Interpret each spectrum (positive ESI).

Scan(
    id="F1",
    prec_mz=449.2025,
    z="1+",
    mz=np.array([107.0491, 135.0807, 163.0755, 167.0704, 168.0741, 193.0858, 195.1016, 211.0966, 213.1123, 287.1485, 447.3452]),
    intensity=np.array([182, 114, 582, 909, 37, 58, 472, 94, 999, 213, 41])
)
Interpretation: C20H33O11+; most likely C20H32O11 as [M+H]+. No structure assigned. Confidence 1.00. Observed at 121 s.
Ranked candidates for C20H32O11 [M+H]+: 0.08 COc1cc(CCCO)cc(OC)c1OC(CO)COC1OC(CO)C(O)C(O)C1O (in silico); 0.04 COc1cc(OC(CO)COC2OC(CO)C(O)C(O)C2O)c(OC)cc1CCCO; 0.88 something else
Fragment ions: 107.0491 C7H7O+; 163.0755 C10H11O2+; 167.0704 C9H11O3+; 193.0858 C11H13O3+; 195.1016 C11H15O3+; 211.0966 C11H15O4+; 213.1123 C11H17O4+; 287.1485 C14H23O6+

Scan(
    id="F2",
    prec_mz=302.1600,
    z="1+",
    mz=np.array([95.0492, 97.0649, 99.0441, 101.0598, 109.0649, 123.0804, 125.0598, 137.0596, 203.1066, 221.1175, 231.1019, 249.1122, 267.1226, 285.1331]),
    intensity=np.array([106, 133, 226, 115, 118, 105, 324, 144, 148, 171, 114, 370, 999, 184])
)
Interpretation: C14H24NO6+; most likely C14H20O6 as [M+NH4]+. No structure assigned. Confidence 0.98. Observed at 132 s.
Fragment ions: 95.0492 C6H7O+; 97.0649 C6H9O+; 99.0441 C5H7O2+; 101.0598 C5H9O2+; 109.0649 C7H9O+; 125.0598 C7H9O2+; 137.0596 C8H9O2+; 203.1066 C13H15O2+; 221.1175 C13H17O3+; 231.1019 C14H15O3+; 249.1122 C14H17O4+; 267.1226 C14H19O5+; 285.1331 C14H21O6+

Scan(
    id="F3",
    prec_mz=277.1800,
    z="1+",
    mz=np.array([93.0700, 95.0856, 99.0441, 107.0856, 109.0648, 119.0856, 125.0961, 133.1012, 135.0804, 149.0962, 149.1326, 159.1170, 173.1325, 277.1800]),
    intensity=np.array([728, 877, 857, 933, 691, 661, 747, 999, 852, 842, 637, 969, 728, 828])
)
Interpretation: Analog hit: 7alpha-Hydroxydehydrocostus lactone | C=C1CCC2(O)C(=C)C(=O)OC2C2C(=C)CCC12 | [M+H]+ | delta +30.0470 | +C2H6. Likely C17H24O3, observed as [M+H]+. The formula is firmer than the structure. Observed at 168 s.
Fragment ions: 93.0700 C7H9+; 95.0856 C7H11+; 99.0441 C5H7O2+; 107.0856 C8H11+; 109.0648 C7H9O+; 119.0856 C9H11+; 149.1326 C11H17+; 159.1170 C12H15+; 173.1325 C13H17+; 277.1800 precursor

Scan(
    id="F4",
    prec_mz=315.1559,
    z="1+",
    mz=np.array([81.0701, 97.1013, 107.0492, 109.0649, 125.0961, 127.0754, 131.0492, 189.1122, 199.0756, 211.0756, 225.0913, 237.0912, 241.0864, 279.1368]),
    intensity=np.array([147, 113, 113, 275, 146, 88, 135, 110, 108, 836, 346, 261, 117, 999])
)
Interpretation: Composition C17H24NaO4+; not identified further. Another ion of the same compound would help confirm this. Confidence 0.91. Observed at 185 s.
Fragment ions: 81.0701 C6H9+; 97.1013 C7H13+; 107.0492 C7H7O+; 109.0649 C7H9O+; 127.0754 C7H11O2+; 131.0492 C9H7O+; 189.1122 C9H17O4+

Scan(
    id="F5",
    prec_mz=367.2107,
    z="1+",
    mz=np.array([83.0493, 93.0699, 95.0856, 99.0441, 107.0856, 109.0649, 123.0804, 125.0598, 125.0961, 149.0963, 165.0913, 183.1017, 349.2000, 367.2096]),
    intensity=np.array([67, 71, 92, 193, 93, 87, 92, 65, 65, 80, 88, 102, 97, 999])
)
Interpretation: Unassigned. Observed at 212 s.

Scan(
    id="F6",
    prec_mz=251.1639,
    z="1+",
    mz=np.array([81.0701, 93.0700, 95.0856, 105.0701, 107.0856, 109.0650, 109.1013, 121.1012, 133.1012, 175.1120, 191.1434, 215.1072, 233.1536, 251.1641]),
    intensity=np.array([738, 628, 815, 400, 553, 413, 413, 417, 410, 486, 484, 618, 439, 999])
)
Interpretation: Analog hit: 5-hydroxyculmorin | CC1(C)C(O)CCC2(C)C3C(O)CC2(C)C(O)C31 | [M+H-H2O]+ | delta +13.9793 | +O -H2. That gives C15H23O3+. The formula is firmer than the structure. Observed at 240 s.
Fragment ions: 81.0701 C6H9+; 93.0700 C7H9+; 95.0856 C7H11+; 105.0701 C8H9+; 107.0856 C8H11+; 109.0650 C7H9O+; 109.1013 C8H13+; 175.1120 C12H15O+; 191.1434 C13H19O+; 233.1536 C15H21O2+; 251.1641 precursor

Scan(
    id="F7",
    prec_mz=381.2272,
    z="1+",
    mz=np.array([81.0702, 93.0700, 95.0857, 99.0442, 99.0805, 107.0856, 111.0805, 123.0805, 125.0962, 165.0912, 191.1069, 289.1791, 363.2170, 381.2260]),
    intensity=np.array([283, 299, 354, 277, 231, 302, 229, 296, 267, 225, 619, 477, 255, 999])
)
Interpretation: Ion formula probably C21H33O6+. Another ion of the same compound would help confirm this. Confidence 0.70. Observed at 251 s.
Fragment ions: 81.0702 C6H9+; 93.0700 C7H9+; 95.0857 C7H11+; 99.0442 C5H7O2+; 99.0805 C6H11O+; 107.0856 C8H11+; 111.0805 C7H11O+; 165.0912 C10H13O2+; 191.1069 C12H15O2+; 289.1791 C18H25O3+; 363.2170 C21H31O5+; 381.2260 precursor

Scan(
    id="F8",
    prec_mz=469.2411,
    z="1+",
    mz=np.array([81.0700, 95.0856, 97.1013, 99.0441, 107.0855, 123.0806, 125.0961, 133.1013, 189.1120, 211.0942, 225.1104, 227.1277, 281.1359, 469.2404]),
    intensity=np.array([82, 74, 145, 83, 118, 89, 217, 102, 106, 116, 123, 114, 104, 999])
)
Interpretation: C22H38NaO9+; most likely C22H38O9 as [M+Na]+. No structure assigned. Confidence 0.90. Observed at 251 s.
Fragment ions: 81.0700 C6H9+; 95.0856 C7H11+; 97.1013 C7H13+; 99.0441 C5H7O2+; 107.0855 C8H11+; 189.1120 C9H17O4+; 211.0942 C9H16NaO4+; 225.1104 C10H18NaO4+; 227.1277 C12H19O4+; 281.1359 C13H22NaO5+; 469.2404 precursor

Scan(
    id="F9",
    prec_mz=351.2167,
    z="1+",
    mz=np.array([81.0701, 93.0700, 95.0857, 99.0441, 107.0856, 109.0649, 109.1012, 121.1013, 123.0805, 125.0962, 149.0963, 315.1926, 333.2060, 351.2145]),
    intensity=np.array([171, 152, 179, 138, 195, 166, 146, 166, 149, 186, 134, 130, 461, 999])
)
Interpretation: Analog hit: FA 18:2;O3 | [M+H-2H2O]+ | delta +58.0055 | +C2H2O2. Ion formula C20H31O5+. The link is tentative. Observed at 268 s.
Fragment ions: 81.0701 C6H9+; 93.0700 C7H9+; 95.0857 C7H11+; 107.0856 C8H11+; 109.0649 C7H9O+; 109.1012 C8H13+; 333.2060 C20H29O4+; 351.2145 precursor

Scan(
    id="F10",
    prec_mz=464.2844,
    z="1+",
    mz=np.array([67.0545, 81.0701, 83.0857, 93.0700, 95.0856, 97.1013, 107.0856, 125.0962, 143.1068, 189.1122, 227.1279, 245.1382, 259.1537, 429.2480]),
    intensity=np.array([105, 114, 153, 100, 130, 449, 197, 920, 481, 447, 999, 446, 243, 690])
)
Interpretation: C22H42NO9+; most likely C22H38O9 as [M+NH4]+. No structure assigned. Confidence 0.96. Observed at 276 s.
Ranked candidates for C22H38O9 [M+NH4]+: 0.05 COC(=O)CCCCCCCC(=O)OCC(O)COC(=O)CCCCCCCC(=O)O (in silico); 0.04 COC(=O)CCCCCCCC(=O)OC(CO)COC(=O)CCCCCCCC(=O)O (in silico); 0.04 COC(=O)CCCCCCCC(=O)OCC(CO)OC(=O)CCCCCCCC(=O)O (in silico); 0.87 something else
Fragment ions: 67.0545 C5H7+; 81.0701 C6H9+; 83.0857 C6H11+; 93.0700 C7H9+; 95.0856 C7H11+; 97.1013 C7H13+; 107.0856 C8H11+; 143.1068 C8H15O2+; 189.1122 C9H17O4+; 227.1279 C12H19O4+; 245.1382 C12H21O5+; 259.1537 C13H23O5+; 429.2480 C22H37O8+

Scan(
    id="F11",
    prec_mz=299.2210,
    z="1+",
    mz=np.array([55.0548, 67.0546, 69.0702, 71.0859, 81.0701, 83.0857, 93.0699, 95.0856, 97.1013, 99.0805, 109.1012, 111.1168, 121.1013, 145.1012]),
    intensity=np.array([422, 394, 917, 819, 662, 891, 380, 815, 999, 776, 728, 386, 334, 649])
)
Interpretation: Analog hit: FA 18:2;O | [M+H]+ | delta +1.9793 | +O -CH2. So [M+H]+ of C17H30O4. The formula is firmer than the structure. Observed at 278 s.
Fragment ions: 55.0548 C4H7+; 67.0546 C5H7+; 69.0702 C5H9+; 71.0859 C5H11+; 81.0701 C6H9+; 83.0857 C6H11+; 93.0699 C7H9+; 95.0856 C7H11+; 97.1013 C7H13+; 99.0805 C6H11O+; 109.1012 C8H13+; 111.1168 C8H15+; 145.1012 C11H13+

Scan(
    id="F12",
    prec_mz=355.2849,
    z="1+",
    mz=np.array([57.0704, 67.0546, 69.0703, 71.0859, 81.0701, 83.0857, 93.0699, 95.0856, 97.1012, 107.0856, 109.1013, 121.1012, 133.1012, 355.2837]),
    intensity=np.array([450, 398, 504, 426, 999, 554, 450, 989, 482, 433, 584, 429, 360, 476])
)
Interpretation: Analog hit: MG 18:1 | [M+H]+ | delta -2.0157 | -H2. That gives C21H38O4 ([M+H]+). Likely change: two fewer hydrogens (one more ring or double bond). Treat the relationship as a lead only. Observed at 287 s.
Fragment ions: 57.0704 C4H9+; 67.0546 C5H7+; 69.0703 C5H9+; 71.0859 C5H11+; 81.0701 C6H9+; 83.0857 C6H11+; 93.0699 C7H9+; 95.0856 C7H11+; 97.1012 C7H13+; 107.0856 C8H11+; 109.1013 C8H13+; 355.2837 precursor

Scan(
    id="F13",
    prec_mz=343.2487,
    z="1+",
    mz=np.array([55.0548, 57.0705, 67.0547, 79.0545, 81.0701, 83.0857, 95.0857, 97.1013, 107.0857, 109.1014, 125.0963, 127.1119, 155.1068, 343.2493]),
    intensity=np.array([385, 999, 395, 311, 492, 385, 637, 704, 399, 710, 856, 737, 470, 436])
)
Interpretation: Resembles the [M+H-H2O]+ spectrum of MG 16:1 (m/z 311.2581); the precursor differs by +O2. Ion formula C19H35O5+. The scaffold is a hypothesis. Observed at 295 s.
Fragment ions: 55.0548 C4H7+; 57.0705 C4H9+; 67.0547 C5H7+; 79.0545 C6H7+; 81.0701 C6H9+; 83.0857 C6H11+; 95.0857 C7H11+; 97.1013 C7H13+; 107.0857 C8H11+; 109.1014 C8H13+; 127.1119 C8H15O+; 155.1068 C9H15O2+; 343.2493 precursor

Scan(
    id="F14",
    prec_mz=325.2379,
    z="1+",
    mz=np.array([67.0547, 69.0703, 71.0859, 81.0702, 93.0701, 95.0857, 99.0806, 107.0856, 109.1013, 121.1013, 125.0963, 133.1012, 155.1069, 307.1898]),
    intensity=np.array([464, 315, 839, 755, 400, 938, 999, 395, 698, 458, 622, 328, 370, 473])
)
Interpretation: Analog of FA 18:3;O; mass difference +30.0106, +CH2O. Ion C19H33O4+, neutral C19H32O4. The scaffold is a hypothesis. Observed at 296 s.
Fragment ions: 67.0547 C5H7+; 69.0703 C5H9+; 71.0859 C5H11+; 81.0702 C6H9+; 93.0701 C7H9+; 95.0857 C7H11+; 99.0806 C6H11O+; 107.0856 C8H11+; 109.1013 C8H13+; 155.1069 C9H15O2+

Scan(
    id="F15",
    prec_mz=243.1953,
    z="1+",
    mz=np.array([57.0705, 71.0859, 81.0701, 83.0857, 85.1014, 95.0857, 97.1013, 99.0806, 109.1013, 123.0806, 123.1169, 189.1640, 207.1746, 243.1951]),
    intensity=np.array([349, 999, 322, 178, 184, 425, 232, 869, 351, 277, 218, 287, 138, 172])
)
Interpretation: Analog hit: 9,10-Dihydroxystearic acid | CCCCCCCCC(O)C(O)CCCCCCCC(=O)O | [M+H-H2O]+ | delta -56.0626 | -C4H8. Ion formula C14H27O3+. The link is tentative. Observed at 297 s.
Fragment ions: 57.0705 C4H9+; 71.0859 C5H11+; 81.0701 C6H9+; 83.0857 C6H11+; 85.1014 C6H13+; 95.0857 C7H11+; 97.1013 C7H13+; 99.0806 C6H11O+; 109.1013 C8H13+; 123.1169 C9H15+; 189.1640 C14H21+; 207.1746 C14H23O+; 243.1951 precursor

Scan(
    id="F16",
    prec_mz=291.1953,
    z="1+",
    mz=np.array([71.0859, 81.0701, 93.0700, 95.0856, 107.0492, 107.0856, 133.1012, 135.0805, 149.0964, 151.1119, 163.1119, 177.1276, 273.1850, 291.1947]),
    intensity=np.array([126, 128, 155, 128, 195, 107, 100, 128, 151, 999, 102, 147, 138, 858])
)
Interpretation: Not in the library, but it fragments like FA 18:3;O offset by -4.0313 = -H4. So [M+H]+ of C18H26O3. Treat the relationship as a lead only. Observed at 301 s.
Fragment ions: 71.0859 C5H11+; 81.0701 C6H9+; 93.0700 C7H9+; 95.0856 C7H11+; 107.0492 C7H7O+; 107.0856 C8H11+; 151.1119 C10H15O+; 273.1850 C18H25O2+; 291.1947 precursor

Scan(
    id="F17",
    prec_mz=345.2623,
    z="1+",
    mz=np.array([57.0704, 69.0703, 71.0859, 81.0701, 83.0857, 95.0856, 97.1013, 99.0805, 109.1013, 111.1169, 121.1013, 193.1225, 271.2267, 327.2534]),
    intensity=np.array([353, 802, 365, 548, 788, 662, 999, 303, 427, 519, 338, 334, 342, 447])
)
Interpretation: C19H37O5+; most likely C19H36O5 as [M+H]+. No structure assigned. Confidence 0.96. Observed at 303 s.
Fragment ions: 57.0704 C4H9+; 69.0703 C5H9+; 71.0859 C5H11+; 81.0701 C6H9+; 83.0857 C6H11+; 95.0856 C7H11+; 97.1013 C7H13+; 99.0805 C6H11O+; 109.1013 C8H13+; 111.1169 C8H15+; 271.2267 C16H31O3+; 327.2534 C19H35O4+

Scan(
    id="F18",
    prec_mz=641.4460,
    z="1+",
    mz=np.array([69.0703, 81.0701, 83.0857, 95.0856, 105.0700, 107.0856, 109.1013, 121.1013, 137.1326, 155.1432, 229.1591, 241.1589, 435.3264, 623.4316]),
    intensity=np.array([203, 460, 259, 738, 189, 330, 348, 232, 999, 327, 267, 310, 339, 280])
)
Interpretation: Formula C32H64O12 ([M+H]+), rings plus double bonds: 1. No structure assigned. Observed at 311 s.
Fragment ions: 69.0703 C5H9+; 81.0701 C6H9+; 83.0857 C6H11+; 95.0856 C7H11+; 105.0700 C8H9+; 107.0856 C8H11+; 109.1013 C8H13+; 137.1326 C10H17+; 155.1432 C10H19O+; 229.1591 C16H21O+; 241.1589 C17H21O+

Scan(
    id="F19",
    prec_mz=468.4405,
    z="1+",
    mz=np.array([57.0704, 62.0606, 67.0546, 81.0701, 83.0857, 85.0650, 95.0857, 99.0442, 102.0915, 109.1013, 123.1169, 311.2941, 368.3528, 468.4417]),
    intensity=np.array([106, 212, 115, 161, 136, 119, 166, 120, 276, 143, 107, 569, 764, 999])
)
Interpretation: C29H58NO3+; most likely C29H57NO3 as [M+H]+. No structure assigned. Confidence 0.93. Observed at 315 s.
Ranked candidates for C29H57NO3 [M+H]+: 0.29 CCCCCCCCCCCCCCCCCC(=O)OCCN1C(C)(C)CC(O)CC1(C)C; 0.71 something else
Fragment ions: 57.0704 C4H9+; 62.0606 C2H8NO+; 67.0546 C5H7+; 81.0701 C6H9+; 83.0857 C6H11+; 85.0650 C5H9O+; 95.0857 C7H11+; 99.0442 C5H7O2+; 102.0915 C5H12NO+; 109.1013 C8H13+; 123.1169 C9H15+; 311.2941 C20H39O2+; 368.3528 C23H46NO2+; 468.4417 precursor

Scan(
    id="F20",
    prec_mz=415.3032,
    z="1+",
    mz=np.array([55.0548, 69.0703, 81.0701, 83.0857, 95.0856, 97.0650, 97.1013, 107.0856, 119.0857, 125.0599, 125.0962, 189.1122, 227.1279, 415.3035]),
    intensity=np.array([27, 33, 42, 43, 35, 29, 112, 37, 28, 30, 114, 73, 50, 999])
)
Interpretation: Best formula C23H42O6 as [M+H]+; not identified further. Observed at 319 s.
Fragment ions: 55.0548 C4H7+; 69.0703 C5H9+; 81.0701 C6H9+; 83.0857 C6H11+; 95.0856 C7H11+; 97.0650 C6H9O+; 97.1013 C7H13+; 107.0856 C8H11+; 119.0857 C9H11+; 125.0599 C7H9O2+; 189.1122 C9H17O4+; 227.1279 C12H19O4+; 415.3035 precursor

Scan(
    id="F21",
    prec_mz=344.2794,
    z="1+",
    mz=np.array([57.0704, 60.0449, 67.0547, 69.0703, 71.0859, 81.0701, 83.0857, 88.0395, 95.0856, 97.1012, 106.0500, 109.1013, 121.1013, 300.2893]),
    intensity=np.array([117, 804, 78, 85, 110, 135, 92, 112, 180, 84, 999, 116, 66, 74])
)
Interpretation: [M+H]+ of C19H37NO4. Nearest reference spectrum Ser-C16:0, CCCCCCCCCCCCCCCC(=O)NC(CO)C(=O)O; the fit is partial, so an isomer is as likely. The spectrum does not place double bonds or branches. Observed at 325 s.
Fragment ions: 57.0704 C4H9+; 60.0449 C2H6NO+; 67.0547 C5H7+; 69.0703 C5H9+; 71.0859 C5H11+; 81.0701 C6H9+; 83.0857 C6H11+; 88.0395 C3H6NO2+; 95.0856 C7H11+; 97.1012 C7H13+; 106.0500 C3H8NO3+; 109.1013 C8H13+

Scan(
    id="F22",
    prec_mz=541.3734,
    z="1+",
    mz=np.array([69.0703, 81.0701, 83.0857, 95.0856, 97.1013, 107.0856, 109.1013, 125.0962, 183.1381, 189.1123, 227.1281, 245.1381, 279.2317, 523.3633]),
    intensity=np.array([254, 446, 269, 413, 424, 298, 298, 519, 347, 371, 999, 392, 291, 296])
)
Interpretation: Ion formula probably C30H53O8+. Confidence 0.56. Observed at 328 s.
Fragment ions: 69.0703 C5H9+; 81.0701 C6H9+; 83.0857 C6H11+; 95.0856 C7H11+; 97.1013 C7H13+; 107.0856 C8H11+; 109.1013 C8H13+; 183.1381 C11H19O2+; 189.1123 C9H17O4+; 227.1281 C12H19O4+; 245.1381 C12H21O5+; 279.2317 C18H31O2+; 523.3633 C30H51O7+

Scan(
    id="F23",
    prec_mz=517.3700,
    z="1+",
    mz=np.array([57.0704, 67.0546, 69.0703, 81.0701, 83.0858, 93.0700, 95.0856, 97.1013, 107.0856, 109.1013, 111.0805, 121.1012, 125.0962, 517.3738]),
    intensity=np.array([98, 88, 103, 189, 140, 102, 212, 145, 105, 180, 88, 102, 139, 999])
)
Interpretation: C26H54NaO8+; most likely C26H54O8 as [M+Na]+. No structure assigned. Class: Organooxygen compounds. Another ion of the same compound would help confirm this. Confidence 0.92. Observed at 330 s.
Fragment ions: 57.0704 C4H9+; 67.0546 C5H7+; 69.0703 C5H9+; 81.0701 C6H9+; 83.0858 C6H11+; 93.0700 C7H9+; 95.0856 C7H11+; 97.1013 C7H13+; 107.0856 C8H11+; 109.1013 C8H13+; 111.0805 C7H11O+; 517.3738 precursor

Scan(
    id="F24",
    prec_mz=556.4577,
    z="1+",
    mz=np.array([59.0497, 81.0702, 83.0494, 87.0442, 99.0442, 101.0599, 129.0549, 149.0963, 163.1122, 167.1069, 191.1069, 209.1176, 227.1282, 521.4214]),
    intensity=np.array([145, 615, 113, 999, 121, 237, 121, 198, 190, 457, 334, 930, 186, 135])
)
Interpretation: C32H62NO6+; most likely C32H58O6 as [M+NH4]+. No structure assigned. Confidence 0.85. Observed at 380 s.
Fragment ions: 59.0497 C3H7O+; 81.0702 C6H9+; 83.0494 C5H7O+; 87.0442 C4H7O2+; 99.0442 C5H7O2+; 101.0599 C5H9O2+; 129.0549 C6H9O3+; 163.1122 C11H15O+; 167.1069 C10H15O2+; 191.1069 C12H15O2+; 209.1176 C12H17O3+; 227.1282 C12H19O4+; 521.4214 C32H57O5+

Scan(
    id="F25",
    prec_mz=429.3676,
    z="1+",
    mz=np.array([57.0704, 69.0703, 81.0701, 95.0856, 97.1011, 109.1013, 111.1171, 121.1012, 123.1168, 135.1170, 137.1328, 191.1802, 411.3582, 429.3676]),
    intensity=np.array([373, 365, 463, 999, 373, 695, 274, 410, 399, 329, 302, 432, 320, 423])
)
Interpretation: Formula only (level 4): C24H48N2O4, [M+H]+. Observed at 391 s.
Fragment ions: 57.0704 C4H9+; 69.0703 C5H9+; 81.0701 C6H9+; 95.0856 C7H11+; 97.1011 C7H13+; 109.1013 C8H13+; 111.1171 C8H15+; 123.1168 C9H15+; 135.1170 C10H15+; 137.1328 C10H17+; 191.1802 C14H23+; 411.3582 C24H47N2O3+; 429.3676 precursor

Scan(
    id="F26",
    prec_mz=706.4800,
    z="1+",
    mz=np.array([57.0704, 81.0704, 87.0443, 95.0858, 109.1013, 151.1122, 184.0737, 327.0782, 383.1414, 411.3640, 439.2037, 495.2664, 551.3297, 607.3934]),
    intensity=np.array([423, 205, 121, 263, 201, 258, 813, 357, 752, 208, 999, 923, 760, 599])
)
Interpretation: [M+H]+ of PC O-32:7, C40H68NO7P (rule-based lipid annotation). Sum composition; the individual chains are not resolved. Observed at 392 s.
Fragment ions: 57.0704 C4H9+; 81.0704 C6H9+; 87.0443 C4H7O2+; 95.0858 C7H11+; 109.1013 C8H13+; 151.1122 C10H15O+; 184.0737 C5H15NO4P+; 327.0782 C18H16O4P+; 383.1414 C22H24O4P+; 411.3640 C29H47O+; 607.3934 C38H56O4P+

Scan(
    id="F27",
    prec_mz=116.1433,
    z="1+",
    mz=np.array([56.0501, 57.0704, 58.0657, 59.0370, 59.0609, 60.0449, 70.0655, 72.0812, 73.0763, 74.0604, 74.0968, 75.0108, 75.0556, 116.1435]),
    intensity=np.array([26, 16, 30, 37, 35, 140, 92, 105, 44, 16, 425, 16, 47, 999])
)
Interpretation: C7H18N+; most likely C7H17N as [M+H]+. No structure assigned. Class: Organonitrogen compounds. Confidence 0.92. Observed at 454 s.
Fragment ions: 58.0657 C3H8N+; 72.0812 C4H10N+; 74.0968 C4H12N+; 116.1435 precursor

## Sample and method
Species: Homo sapiens
Instrument: Q Exactive
This injection: method: C18 positive ESI, Q Exactive; material: arm skin; extract: ethanol-water (9:1); clinical group: healthy
Dataset: Amerindians UrbanizationGradient
Tags: feces, urine, skin, urban
